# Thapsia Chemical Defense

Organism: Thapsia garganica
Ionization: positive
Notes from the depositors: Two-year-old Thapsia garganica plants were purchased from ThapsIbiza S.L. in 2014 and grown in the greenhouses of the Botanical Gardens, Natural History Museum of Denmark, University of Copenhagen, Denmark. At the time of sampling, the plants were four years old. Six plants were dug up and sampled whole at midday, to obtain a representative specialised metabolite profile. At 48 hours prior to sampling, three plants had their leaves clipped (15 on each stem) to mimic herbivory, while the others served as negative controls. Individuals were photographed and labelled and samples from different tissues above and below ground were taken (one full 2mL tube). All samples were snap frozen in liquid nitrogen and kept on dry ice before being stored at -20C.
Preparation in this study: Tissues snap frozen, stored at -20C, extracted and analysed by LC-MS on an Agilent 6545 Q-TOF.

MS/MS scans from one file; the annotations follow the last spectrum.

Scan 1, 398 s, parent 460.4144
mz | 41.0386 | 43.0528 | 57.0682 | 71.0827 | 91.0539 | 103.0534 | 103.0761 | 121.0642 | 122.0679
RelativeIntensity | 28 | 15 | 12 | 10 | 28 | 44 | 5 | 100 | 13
ann | C3H5+ | C3H7+ | - | - | C7H7+ | C8H7+ | C5H11O2+ | C8H9O+ | -
Scan 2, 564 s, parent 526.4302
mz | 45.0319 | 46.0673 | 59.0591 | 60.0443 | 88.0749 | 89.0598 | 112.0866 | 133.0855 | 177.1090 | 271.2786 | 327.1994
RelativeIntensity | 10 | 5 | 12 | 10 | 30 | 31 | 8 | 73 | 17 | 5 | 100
ann | - | - | - | - | - | - | - | - | - | - | C14H31O8+
Scan 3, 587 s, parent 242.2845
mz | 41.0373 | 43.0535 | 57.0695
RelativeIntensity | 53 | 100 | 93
ann | C3H5+ | C3H7+ | C4H9+
Scan 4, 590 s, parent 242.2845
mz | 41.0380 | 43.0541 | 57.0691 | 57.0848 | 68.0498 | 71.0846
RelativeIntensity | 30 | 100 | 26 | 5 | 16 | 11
ann | C3H5+ | C3H7+ | C4H9+ | - | - | C5H11+

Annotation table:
1 (460.4144): Ion formula C30H54NO2+; adduct and structure open. Likely class: Phenols.
2 (526.4302): Ion formula C27H60NO8+; adduct and structure open. Likely class: Organooxygen compounds.
3 (242.2845): Ion formula C16H36N+; adduct and structure open. Likely class: Organonitrogen compounds.
4 (242.2845): Ion formula C16H36N+; adduct and structure open. Likely class: Organonitrogen compounds.
